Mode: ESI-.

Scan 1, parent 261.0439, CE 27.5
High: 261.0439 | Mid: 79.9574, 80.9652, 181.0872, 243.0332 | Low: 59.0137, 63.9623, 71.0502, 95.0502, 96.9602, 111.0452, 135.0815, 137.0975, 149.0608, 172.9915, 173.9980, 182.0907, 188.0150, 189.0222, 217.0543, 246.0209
Peaks explained: 243.0332 C10H11O5S-, 217.0543 C9H13O4S-, 181.0872 C10H13O3-, 172.9915 C6H5O4S-, 96.9602 HO4S-, 80.9652 HO3S-. Likely formula C10H14O6S ([M-H]-, ion C10H13O6S-). (p = 1.00).

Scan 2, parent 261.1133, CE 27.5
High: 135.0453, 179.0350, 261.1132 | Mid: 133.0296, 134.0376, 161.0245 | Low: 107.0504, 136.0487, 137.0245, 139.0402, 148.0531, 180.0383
Peaks explained: 179.0350 C9H7O4-, 135.0453 C8H7O2-. Likely formula C15H18O4 ([M-H]-, ion C15H17O4-). Class: Cinnamic acids and derivatives. (p = 0.99).
Structure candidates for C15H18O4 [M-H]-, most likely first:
  CCC=CCCOC(=O)C=Cc1ccc(O)c(O)c1 (in silico): 0.16
  cyclohexyl (E)-3-(3,4-dihydroxyphenyl)prop-2-enoate, O=C(C=Cc1ccc(O)c(O)c1)OC1CCCCC1: 0.13
  other: 0.71

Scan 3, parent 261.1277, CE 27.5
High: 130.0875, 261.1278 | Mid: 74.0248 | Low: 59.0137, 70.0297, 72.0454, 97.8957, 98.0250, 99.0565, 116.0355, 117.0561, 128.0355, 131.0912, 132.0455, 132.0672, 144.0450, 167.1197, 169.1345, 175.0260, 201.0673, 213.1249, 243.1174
Peaks explained: 130.0875 C6H12NO2-, 74.0248 C2H4NO2-. Likely formula C11H22N2O3S ([M-H]-, ion C11H21N2O3S-). Class: Carboxylic acids and derivatives. (p = 0.92).
Structure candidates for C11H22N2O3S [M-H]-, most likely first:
  methionylisoleucine, CCC(C)C(NC(=O)C(N)CCSC)C(=O)O: 0.08
  Met-Leu, CSCCC(N)C(=O)NC(CC(C)C)C(=O)O: 0.06
  other: 0.86

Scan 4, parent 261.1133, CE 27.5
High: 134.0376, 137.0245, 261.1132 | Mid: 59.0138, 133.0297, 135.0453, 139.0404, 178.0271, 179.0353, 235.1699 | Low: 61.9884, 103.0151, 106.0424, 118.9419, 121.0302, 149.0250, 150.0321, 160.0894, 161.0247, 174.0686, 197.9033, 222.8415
Main product ions: 137.0245 C7H5O3-, 133.0297 C8H5O2-. Likely formula C15H18O4 ([M-H]-, ion C15H17O4-). Class: Cinnamic acids and derivatives. (p = 0.99).
Structure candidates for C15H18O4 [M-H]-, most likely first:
  CCCC=CCOC(=O)C=Cc1ccc(O)c(O)c1 (in silico): 0.11
  cyclohexyl (E)-3-(3,4-dihydroxyphenyl)prop-2-enoate, O=C(C=Cc1ccc(O)c(O)c1)OC1CCCCC1: 0.04
  other: 0.85

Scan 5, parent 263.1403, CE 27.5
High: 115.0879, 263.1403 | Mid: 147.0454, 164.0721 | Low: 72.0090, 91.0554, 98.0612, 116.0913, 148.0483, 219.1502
Main product ions: 164.0721 C9H10NO2-, 147.0454 C9H7O2-, 115.0879 C5H11N2O-, 91.0554 C7H7-. Level 2: Valylphenylalanine | C14H20N2O3 | [M-H]- | CC(C)C(N)C(=O)NC(Cc1ccccc1)C(=O)O No standard was run, so an isomer is possible. Class: Carboxylic acids and derivatives.

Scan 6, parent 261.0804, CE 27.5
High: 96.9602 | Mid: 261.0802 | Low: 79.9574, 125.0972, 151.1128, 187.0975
Likely formula C11H18O5S ([M-H]-, ion C11H17O5S-). (p = 0.93).

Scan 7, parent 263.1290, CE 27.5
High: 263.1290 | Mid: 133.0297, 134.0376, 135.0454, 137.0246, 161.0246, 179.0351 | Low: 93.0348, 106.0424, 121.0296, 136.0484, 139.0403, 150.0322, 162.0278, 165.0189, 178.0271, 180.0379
Fragment formulas: 161.0246 C9H5O3-, 135.0454 C8H7O2-. Likely formula C15H20O4 ([M-H]-, ion C15H19O4-). Class: Cinnamic acids and derivatives. (p = 0.98).
Structure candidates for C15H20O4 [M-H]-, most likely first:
  hexyl (E)-3-(3,4-dihydroxyphenyl)prop-2-enoate, CCCCCCOC(=O)C=Cc1ccc(O)c(O)c1: 0.44
  4-methylpentyl 3-(3,4-dihydroxyphenyl)prop-2-enoate, CC(C)CCCOC(=O)C=Cc1ccc(O)c(O)c1: 0.04
  other: 0.52

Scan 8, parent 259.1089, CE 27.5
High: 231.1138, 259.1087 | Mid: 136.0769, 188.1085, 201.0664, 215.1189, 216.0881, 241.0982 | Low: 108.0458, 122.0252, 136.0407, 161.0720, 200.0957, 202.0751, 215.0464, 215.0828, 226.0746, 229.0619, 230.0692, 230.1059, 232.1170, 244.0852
Fragments: 241.0982 C14H13N2O2-, 231.1138 C13H15N2O2-, 215.1189 C13H15N2O-, 136.0769 C8H10NO-. Likely formula C14H16N2O3 ([M-H]-, ion C14H15N2O3-). (p = 0.99).

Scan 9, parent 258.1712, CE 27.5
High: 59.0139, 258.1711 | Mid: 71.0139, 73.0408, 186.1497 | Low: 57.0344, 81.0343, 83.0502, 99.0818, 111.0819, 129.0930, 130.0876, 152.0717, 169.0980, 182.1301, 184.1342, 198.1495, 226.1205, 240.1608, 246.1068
Assigned ions: 240.1608 C13H22NO3-, 186.1497 C10H20NO2-, 71.0139 C3H3O2-, 59.0139 C2H3O2-. Composition C13H24NO4-; not identified further. (p = 0.99).

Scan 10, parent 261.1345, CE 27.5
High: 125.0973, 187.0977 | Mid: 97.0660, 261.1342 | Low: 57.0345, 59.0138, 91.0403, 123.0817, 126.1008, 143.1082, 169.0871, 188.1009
Fragments: 187.0977 C9H15O4-, 125.0973 C8H13O-, 123.0817 C8H11O-, 97.0660 C6H9O-. Composition C12H21O6-; not identified further. Class: Hydroxy acids and derivatives. (p = 1.00).

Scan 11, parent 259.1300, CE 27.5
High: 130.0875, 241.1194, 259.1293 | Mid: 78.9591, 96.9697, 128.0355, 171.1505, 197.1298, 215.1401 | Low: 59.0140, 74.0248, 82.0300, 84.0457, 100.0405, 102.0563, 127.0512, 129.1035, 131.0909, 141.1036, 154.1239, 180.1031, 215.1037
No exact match. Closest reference: Val-Glu, CC(C)C(N)C(=O)NC(CCC(=O)O)C(=O)O ([M-H]- 245.1143), shifted by +14.0157 (+CH2). Likely C11H20N2O5, observed as [M-H]-. Most simply one more CH2 (methylated form or homolog), position undetermined. The scaffold is a hypothesis.

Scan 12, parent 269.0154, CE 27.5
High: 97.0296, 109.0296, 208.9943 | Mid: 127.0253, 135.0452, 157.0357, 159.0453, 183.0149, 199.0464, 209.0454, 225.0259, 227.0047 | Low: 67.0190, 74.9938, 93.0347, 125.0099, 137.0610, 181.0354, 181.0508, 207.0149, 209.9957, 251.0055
Fragment formulas: 208.9943 C5H5O9-, 183.0149 C4H7O8-. Precursor ion composition C7H9O11-; no structure assigned.

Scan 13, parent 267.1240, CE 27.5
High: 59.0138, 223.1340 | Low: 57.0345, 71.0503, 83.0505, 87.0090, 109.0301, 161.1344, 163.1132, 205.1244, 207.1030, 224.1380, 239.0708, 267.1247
Fragment formulas: 223.1340 C13H19O3-, 59.0138 C2H3O2-. Composition C14H19O5-; not identified further. (p = 1.00).

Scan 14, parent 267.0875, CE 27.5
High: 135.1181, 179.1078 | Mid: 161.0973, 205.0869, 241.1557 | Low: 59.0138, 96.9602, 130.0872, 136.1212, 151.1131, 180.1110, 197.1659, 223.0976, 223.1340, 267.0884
Fragments: 205.0869 C12H13O3-, 179.1078 C11H15O2-, 161.0973 C11H13O-, 135.1181 C10H15-. Likely formula C13H16O6 ([M-H]-, ion C13H15O6-). (p = 0.91).

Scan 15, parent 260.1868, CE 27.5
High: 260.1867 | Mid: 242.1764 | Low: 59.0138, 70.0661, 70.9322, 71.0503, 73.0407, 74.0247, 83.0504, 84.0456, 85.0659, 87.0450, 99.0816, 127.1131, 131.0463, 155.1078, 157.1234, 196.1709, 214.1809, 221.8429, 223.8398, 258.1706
Assigned ions: 242.1764 C13H24NO3-, 127.1131 C8H15O-. Composition C13H26NO4-; not identified further. (p = 0.99).

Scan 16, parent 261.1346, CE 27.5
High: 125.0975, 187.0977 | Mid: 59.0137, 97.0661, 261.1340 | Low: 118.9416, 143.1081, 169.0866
Fragments: 187.0977 C9H15O4-, 169.0866 C9H13O3-, 143.1081 C8H15O2-, 125.0975 C8H13O-, 97.0661 C6H9O-, 59.0137 C2H3O2-. Composition C12H21O6-; not identified further. Class: Hydroxy acids and derivatives. (p = 1.00).

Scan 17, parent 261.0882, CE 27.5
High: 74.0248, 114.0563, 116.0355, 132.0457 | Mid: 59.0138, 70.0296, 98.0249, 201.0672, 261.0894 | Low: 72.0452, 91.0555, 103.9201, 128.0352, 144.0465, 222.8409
Peaks explained: 132.0457 C8H6NO-, 116.0355 C4H6NO3-, 114.0563 C5H8NO2-, 74.0248 C2H4NO2-. Composition C13H13N2O4-; not identified further. (p = 1.00).

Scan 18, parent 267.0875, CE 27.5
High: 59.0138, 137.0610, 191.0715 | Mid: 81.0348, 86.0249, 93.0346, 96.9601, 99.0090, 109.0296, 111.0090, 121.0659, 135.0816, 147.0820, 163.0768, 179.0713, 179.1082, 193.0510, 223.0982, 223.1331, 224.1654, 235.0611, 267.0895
Fragments: 191.0715 C11H11O3-, 137.0610 C8H9O2-, 59.0138 C2H3O2-. Composition C13H15O6-; not identified further. (p = 1.00).

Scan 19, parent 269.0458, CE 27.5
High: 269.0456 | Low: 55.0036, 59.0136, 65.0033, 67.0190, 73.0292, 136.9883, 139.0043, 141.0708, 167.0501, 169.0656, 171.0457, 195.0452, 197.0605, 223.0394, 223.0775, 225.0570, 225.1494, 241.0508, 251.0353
Main product ions: 197.0605 C13H9O2-, 169.0656 C12H9O-. Composition C15H9O5-; not identified further. (p = 1.00).

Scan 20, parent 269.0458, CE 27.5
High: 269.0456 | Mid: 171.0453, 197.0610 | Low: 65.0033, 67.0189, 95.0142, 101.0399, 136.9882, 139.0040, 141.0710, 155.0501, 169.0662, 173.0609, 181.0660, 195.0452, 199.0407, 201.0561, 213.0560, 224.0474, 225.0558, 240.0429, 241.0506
Fragment formulas: 225.0558 C14H9O3-, 213.0560 C13H9O3-, 197.0610 C13H9O2-, 171.0453 C11H7O2-, 169.0662 C12H9O-, 67.0189 C4H3O-. Composition C15H9O5-; not identified further. (p = 1.00).

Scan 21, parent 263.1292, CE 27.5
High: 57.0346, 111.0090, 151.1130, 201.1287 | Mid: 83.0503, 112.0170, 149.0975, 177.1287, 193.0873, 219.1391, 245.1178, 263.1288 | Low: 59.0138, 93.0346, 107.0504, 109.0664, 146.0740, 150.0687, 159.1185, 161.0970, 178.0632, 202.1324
Peaks explained: 201.1287 C14H17O-, 111.0090 C5H3O3-. Composition C15H19O4-; not identified further. (p = 1.00).

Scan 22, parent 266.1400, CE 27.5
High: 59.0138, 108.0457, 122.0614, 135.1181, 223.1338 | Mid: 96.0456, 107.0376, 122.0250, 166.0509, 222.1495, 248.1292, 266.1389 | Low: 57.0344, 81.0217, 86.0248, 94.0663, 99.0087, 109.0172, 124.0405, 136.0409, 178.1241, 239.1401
Main product ions: 122.0614 C7H8NO-, 108.0457 C6H6NO-, 59.0138 C2H3O2-. Likely formula C14H21NO4 ([M-H]-, ion C14H20NO4-). (p = 0.71).
Structure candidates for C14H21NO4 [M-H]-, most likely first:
  Paraphaeosphaeride C, C=C1NC(=O)C2=C1OC(CCCCC)C(C)(O)C2O: 0.29
  Fuzanin F, CC1=CC(O)CN2C(=O)OC(C=CCCC(C)O)C12: 0.04
  other: 0.67

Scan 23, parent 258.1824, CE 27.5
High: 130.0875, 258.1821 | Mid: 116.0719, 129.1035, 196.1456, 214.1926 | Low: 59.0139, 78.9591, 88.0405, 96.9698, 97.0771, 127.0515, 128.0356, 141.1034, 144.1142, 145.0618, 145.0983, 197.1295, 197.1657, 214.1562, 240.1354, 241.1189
Peaks explained: 214.1926 C11H24N3O-, 196.1456 C10H18N3O-, 130.0875 C6H12NO2-, 129.1035 C6H13N2O-. Likely formula C12H25N3O3 ([M-H]-, ion C12H24N3O3-). Class: Carboxylic acids and derivatives. (p = 0.98).
Structure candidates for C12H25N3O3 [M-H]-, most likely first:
  H-Lys-Leu-OH, CC(C)CC(NC(=O)C(N)CCCCN)C(=O)O: 0.09
  Lysyl-Isoleucine, CCC(C)C(NC(=O)C(N)CCCCN)C(=O)O: 0.04
  other: 0.87

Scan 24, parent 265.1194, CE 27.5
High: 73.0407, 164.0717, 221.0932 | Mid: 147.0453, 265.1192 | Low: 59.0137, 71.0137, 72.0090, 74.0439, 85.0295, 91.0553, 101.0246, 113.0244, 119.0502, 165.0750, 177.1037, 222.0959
Main product ions: 221.0932 C11H13N2O3-, 73.0407 C2H5N2O-. [M-H]- of C13H18N2O4: H-Thr-Phe-OH, CC(O)C(N)C(=O)NC(Cc1ccccc1)C(=O)O, or an isomer much like it. Class: Carboxylic acids and derivatives. (p = 0.95).
Structure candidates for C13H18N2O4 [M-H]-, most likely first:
  H-Thr-Phe-OH, CC(O)C(N)C(=O)NC(Cc1ccccc1)C(=O)O: 0.95
  other: 0.05

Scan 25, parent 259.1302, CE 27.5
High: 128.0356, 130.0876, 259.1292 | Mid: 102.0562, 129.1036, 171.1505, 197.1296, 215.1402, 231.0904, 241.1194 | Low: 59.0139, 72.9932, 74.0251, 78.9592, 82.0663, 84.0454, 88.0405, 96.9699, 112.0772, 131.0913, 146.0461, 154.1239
Fragments: 241.1194 C11H17N2O4-, 215.1402 C10H19N2O3-, 130.0876 C6H12NO2-, 129.1036 C6H13N2O-, 128.0356 C5H6NO3-, 102.0562 C4H8NO2-. Composition C11H19N2O5-; not identified further. Class: Carboxylic acids and derivatives. (p = 1.00).
